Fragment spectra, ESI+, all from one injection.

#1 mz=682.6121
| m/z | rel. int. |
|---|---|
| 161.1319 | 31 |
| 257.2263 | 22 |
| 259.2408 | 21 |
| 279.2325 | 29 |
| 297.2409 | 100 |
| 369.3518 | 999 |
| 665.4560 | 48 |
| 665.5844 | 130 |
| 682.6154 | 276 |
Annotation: Fragment formulas: 665.5844 C45H77O3+, 369.3518 C27H45+, 297.2409 C18H33O3+. Lipid CE 18:2;O (C45H76O3, [M+NH4]+); chains and positions are not fixed. tR 9.7 min.

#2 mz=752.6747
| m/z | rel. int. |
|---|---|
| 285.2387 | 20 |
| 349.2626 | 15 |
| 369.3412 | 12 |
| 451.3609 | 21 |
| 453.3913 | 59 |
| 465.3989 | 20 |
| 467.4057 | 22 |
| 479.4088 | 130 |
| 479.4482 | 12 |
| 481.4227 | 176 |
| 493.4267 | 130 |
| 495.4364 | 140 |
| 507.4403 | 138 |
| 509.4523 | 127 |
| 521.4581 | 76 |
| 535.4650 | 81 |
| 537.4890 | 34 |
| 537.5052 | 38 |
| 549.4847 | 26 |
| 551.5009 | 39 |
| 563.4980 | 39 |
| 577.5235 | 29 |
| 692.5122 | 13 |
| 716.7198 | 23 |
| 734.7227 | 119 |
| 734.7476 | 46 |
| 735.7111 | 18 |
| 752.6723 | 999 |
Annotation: Assigned ions: 507.4403 C32H59O4+, 493.4267 C31H57O4+, 481.4227 C30H57O4+, 479.4088 C30H55O4+. Lipid: TG 43:1 (C46H86O6, [M+NH4]+). tR 9.8 min.

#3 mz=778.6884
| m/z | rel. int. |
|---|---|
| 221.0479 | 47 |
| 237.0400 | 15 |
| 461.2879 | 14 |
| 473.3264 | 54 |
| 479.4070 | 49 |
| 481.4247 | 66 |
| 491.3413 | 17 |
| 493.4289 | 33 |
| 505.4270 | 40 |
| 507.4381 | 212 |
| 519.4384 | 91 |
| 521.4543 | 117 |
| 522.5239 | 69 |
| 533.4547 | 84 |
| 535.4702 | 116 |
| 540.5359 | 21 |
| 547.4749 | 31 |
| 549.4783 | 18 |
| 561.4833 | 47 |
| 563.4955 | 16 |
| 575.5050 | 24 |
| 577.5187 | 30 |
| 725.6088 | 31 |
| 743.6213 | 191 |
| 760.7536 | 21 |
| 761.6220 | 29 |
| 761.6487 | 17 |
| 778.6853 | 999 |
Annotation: Main product ions: 535.4702 C34H63O4+, 533.4547 C34H61O4+, 522.5239 C34H68NO2+, 521.4543 C33H61O4+, 519.4384 C33H59O4+, 507.4381 C32H59O4+. The ion is best explained as C48H92NO6+. tR 9.8 min.

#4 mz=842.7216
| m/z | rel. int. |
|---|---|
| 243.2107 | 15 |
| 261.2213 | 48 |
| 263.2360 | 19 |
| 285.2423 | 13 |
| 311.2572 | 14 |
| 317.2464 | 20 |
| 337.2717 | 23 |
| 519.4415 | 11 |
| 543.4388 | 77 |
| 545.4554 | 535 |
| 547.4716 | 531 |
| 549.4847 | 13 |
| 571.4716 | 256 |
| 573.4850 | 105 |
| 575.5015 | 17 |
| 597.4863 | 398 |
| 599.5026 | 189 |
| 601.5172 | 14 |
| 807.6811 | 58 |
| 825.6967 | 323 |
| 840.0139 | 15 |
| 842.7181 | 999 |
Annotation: Level 3: TG 50:5 | C53H92O6 | [M+NH4]+. tR 9.8 min.

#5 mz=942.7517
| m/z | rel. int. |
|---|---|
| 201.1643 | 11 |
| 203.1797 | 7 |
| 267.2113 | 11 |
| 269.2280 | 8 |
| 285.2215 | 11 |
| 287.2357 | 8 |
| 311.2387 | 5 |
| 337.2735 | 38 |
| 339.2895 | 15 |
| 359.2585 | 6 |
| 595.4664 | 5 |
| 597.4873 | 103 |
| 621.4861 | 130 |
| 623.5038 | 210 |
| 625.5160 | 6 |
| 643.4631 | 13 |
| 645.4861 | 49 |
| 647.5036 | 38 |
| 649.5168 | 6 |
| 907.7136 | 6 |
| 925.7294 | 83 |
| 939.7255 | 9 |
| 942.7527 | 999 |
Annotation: Fragment formulas: 925.7294 C61H97O6+, 623.5038 C41H67O4+, 621.4861 C41H65O4+, 597.4873 C39H65O4+. Level 3: TG 58:11 | C61H96O6 | [M+NH4]+. tR 9.8 min.

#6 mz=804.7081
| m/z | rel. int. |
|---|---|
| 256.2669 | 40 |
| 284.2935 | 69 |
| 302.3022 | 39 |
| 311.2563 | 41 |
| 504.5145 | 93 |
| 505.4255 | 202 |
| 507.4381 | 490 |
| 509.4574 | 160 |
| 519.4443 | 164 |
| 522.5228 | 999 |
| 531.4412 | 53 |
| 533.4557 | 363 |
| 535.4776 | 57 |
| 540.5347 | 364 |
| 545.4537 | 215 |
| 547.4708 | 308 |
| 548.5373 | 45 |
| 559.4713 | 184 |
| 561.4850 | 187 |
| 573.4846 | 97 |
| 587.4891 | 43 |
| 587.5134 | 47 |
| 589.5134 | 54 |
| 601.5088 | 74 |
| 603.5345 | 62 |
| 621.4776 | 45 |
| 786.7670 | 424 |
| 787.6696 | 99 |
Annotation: Main product ions: 540.5347 C34H70NO3+, 533.4557 C34H61O4+, 522.5228 C34H68NO2+, 507.4381 C32H59O4+. Ion formula C50H94NO6+; adduct and structure open. tR 9.8 min.

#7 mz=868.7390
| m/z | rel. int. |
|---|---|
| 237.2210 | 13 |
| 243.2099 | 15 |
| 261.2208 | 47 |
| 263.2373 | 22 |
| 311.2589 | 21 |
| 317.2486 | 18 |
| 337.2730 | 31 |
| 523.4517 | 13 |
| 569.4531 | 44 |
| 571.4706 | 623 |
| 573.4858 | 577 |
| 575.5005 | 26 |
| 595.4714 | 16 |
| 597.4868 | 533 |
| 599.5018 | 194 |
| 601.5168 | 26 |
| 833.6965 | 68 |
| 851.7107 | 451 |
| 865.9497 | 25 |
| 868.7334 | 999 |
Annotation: Peaks explained: 851.7107 C55H95O6+, 599.5018 C39H67O4+, 597.4868 C39H65O4+, 573.4858 C37H65O4+, 571.4706 C37H63O4+, 261.2208 C18H29O+. [M+NH4]+ of TG 52:6, C55H94O6 (rule-based lipid annotation). Only the total of carbons and double bonds is known. tR 9.9 min.

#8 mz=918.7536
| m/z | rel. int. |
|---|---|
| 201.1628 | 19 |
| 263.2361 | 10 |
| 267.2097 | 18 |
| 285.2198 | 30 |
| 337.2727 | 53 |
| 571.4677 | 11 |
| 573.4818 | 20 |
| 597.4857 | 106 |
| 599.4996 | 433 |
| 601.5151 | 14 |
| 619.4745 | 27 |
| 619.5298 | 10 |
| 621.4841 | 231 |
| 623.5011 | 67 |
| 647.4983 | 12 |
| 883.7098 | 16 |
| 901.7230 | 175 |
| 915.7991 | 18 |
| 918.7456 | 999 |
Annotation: Fragment formulas: 901.7230 C59H97O6+, 623.5011 C41H67O4+, 597.4857 C39H65O4+. [M+NH4]+ of TG 56:9, C59H96O6 (rule-based lipid annotation). tR 9.9 min.

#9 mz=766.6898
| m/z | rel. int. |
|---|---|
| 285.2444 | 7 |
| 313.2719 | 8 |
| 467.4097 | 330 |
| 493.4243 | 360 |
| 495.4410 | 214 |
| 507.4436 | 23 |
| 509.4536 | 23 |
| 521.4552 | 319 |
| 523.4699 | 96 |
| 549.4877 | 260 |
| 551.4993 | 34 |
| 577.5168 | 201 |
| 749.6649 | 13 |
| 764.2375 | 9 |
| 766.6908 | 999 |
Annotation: Peaks explained: 521.4552 C33H61O4+, 493.4243 C31H57O4+, 467.4097 C29H55O4+. Lipid: TG 44:1 (C47H88O6, [M+NH4]+). tR 9.9 min.

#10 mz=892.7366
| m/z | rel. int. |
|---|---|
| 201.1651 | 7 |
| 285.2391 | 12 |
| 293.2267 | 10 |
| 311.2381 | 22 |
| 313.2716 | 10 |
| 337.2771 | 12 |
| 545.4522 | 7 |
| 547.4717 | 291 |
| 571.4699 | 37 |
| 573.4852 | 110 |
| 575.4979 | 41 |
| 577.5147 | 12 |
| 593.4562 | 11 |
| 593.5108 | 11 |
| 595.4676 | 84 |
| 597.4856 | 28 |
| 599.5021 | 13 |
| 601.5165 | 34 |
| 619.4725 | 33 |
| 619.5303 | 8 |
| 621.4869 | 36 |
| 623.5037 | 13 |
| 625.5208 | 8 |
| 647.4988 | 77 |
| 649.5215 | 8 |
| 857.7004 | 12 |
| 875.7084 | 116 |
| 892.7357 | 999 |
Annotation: Peaks explained: 875.7084 C57H95O6+, 621.4869 C41H65O4+, 601.5165 C39H69O4+, 573.4852 C37H65O4+, 571.4699 C37H63O4+, 547.4717 C35H63O4+. Level 3: TG 54:8 | C57H94O6 | [M+NH4]+. tR 9.9 min.

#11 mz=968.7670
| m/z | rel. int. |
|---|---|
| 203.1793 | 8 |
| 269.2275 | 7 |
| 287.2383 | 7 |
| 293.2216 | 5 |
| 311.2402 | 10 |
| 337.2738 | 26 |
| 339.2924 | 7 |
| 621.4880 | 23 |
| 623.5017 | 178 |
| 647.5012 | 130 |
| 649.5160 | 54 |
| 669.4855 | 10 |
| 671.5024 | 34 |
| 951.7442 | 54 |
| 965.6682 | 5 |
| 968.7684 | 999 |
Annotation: Peaks explained: 647.5012 C43H67O4+, 623.5017 C41H67O4+. triacylglycerol; TG 60:12; C63H98O6; [M+NH4]+. Sum composition; the individual chains are not resolved. tR 9.9 min.

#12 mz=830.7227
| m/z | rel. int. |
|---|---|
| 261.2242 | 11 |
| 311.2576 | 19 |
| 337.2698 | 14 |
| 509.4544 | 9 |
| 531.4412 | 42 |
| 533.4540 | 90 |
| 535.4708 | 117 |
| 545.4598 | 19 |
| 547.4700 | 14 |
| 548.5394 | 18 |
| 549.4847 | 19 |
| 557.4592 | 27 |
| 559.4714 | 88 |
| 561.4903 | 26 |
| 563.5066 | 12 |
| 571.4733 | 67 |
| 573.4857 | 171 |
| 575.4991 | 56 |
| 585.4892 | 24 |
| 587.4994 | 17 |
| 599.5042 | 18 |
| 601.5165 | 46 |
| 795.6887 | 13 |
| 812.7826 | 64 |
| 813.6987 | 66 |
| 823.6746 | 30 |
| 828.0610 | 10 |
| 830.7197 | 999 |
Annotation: Assigned ions: 573.4857 C37H65O4+, 535.4708 C34H63O4+, 533.4540 C34H61O4+. Level 3: TG 49:4 | C52H92O6 | [M+NH4]+. tR 9.9 min.

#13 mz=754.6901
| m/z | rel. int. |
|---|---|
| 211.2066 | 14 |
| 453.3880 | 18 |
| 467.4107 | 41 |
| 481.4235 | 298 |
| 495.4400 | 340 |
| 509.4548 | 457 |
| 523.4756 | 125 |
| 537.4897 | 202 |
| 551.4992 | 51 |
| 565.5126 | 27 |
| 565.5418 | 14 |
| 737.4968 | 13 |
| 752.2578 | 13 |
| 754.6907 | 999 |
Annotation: Fragments: 537.4897 C34H65O4+, 523.4756 C33H63O4+, 509.4548 C32H61O4+, 495.4400 C31H59O4+, 481.4235 C30H57O4+, 467.4107 C29H55O4+. [M+NH4]+ of TG 43:0, C46H88O6 (rule-based lipid annotation). tR 10.0 min.

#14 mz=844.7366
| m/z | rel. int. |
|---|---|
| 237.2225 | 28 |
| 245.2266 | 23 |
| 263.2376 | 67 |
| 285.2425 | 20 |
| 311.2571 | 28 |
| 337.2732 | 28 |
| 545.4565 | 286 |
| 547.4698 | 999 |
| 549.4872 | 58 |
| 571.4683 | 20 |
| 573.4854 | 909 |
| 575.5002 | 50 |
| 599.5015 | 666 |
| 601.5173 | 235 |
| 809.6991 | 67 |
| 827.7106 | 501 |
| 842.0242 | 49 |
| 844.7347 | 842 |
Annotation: Fragments: 827.7106 C53H95O6+, 599.5015 C39H67O4+, 573.4854 C37H65O4+, 547.4698 C35H63O4+. Lipid: TG 50:4 (C53H94O6, [M+NH4]+). tR 10.0 min.

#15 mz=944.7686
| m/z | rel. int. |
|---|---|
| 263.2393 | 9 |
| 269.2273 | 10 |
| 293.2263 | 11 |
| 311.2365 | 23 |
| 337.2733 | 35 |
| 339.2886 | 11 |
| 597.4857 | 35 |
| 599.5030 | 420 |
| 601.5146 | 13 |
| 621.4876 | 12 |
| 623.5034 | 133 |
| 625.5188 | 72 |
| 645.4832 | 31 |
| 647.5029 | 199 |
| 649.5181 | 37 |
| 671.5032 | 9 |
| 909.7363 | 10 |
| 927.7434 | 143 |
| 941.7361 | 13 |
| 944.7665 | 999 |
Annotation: Fragments: 647.5029 C43H67O4+, 599.5030 C39H67O4+. [M+NH4]+ of TG 58:10, C61H98O6 (rule-based lipid annotation). tR 10.0 min.

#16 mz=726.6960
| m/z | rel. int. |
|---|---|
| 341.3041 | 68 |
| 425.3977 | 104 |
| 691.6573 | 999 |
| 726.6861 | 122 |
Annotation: Fragments: 691.6573 C45H87O4+, 425.3977 C27H53O3+, 341.3041 C21H41O3+. Tentative composition C45H92NO5+. tR 10.0 min.

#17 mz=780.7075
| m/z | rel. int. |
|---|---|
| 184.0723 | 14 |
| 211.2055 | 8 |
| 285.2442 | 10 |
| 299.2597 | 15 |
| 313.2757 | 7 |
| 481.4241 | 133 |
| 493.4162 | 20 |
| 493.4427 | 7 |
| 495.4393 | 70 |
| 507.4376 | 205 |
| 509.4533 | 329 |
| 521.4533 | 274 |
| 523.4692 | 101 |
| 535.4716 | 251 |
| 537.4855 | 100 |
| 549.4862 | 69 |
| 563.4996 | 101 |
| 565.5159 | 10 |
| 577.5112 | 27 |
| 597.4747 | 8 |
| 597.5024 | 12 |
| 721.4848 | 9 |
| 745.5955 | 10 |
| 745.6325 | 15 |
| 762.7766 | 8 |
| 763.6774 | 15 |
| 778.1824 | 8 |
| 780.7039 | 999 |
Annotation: Fragment formulas: 537.4855 C34H65O4+, 535.4716 C34H63O4+, 523.4692 C33H63O4+, 481.4241 C30H57O4+. triacylglycerol; TG 45:1; C48H90O6; [M+NH4]+. tR 10.0 min.

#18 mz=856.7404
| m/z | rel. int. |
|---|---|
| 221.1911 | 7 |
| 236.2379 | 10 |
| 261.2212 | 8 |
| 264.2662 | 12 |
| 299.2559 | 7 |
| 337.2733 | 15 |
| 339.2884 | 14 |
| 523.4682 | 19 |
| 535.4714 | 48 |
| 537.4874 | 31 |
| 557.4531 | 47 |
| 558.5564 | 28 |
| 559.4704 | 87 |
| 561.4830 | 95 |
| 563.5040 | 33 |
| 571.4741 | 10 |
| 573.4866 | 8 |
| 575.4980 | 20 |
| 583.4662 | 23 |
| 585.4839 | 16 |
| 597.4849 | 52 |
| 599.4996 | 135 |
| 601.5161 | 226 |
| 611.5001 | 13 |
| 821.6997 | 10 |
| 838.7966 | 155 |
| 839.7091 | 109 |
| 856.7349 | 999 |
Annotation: Assigned ions: 839.7091 C54H95O6+, 601.5161 C39H69O4+, 597.4849 C39H65O4+, 563.5040 C36H67O4+, 559.4704 C36H63O4+, 535.4714 C34H63O4+. Level 3: TG 51:5 | C54H94O6 | [M+NH4]+. tR 10.0 min.

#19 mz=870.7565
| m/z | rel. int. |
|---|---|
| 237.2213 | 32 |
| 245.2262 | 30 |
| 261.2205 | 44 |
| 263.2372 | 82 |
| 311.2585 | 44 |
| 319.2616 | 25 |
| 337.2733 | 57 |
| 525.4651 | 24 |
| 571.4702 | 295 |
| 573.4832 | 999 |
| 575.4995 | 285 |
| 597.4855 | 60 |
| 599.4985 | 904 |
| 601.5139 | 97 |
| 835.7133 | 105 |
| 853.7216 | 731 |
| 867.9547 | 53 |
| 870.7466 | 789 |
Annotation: Fragment formulas: 835.7133 C55H95O5+, 597.4855 C39H65O4+, 571.4702 C37H63O4+, 337.2733 C21H37O3+, 311.2585 C19H35O3+, 263.2372 C18H31O+. Formula only (level 4): ion C55H100NO6+; adduct uncertain. tR 10.0 min.

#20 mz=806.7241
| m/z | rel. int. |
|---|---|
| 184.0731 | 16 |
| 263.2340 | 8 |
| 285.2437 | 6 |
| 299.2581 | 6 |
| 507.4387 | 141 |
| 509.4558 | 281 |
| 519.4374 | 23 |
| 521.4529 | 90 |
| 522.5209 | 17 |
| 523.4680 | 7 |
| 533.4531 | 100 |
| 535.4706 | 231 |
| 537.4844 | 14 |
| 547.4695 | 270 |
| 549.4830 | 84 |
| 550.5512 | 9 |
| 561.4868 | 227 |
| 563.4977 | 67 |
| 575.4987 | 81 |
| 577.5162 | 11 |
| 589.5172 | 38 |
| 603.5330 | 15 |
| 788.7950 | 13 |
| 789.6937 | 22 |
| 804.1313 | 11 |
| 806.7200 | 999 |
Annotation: [M+NH4]+ of TG 47:2, C50H92O6 (rule-based lipid annotation). tR 10.1 min.

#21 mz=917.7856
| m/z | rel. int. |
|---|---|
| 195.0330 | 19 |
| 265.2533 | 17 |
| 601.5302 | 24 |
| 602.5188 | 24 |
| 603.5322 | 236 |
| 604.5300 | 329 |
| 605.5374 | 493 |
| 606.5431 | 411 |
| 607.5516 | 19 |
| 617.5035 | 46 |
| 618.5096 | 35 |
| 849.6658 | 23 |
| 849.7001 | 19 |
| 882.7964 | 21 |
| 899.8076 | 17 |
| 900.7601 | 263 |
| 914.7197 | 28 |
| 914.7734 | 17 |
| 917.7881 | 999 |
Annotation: Unassigned. tR 10.1 min.

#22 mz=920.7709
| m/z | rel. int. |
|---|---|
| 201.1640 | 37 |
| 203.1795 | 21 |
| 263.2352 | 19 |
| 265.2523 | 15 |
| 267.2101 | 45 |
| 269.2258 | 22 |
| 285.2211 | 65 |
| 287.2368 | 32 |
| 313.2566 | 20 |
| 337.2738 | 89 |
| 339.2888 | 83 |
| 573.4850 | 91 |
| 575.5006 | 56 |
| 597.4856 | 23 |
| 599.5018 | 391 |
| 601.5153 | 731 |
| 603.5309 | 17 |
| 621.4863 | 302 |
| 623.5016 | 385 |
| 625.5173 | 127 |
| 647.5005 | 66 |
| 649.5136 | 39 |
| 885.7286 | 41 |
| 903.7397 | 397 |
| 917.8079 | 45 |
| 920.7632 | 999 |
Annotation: Peaks explained: 903.7397 C59H99O6+, 623.5016 C41H67O4+, 599.5018 C39H67O4+. Lipid: TG 56:8 (C59H98O6, [M+NH4]+). tR 10.1 min.

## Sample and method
Sample origin: Homo sapiens
This injection: method: positive mode QTOF; clinical group: healthy control; material: fasted plasma
Study: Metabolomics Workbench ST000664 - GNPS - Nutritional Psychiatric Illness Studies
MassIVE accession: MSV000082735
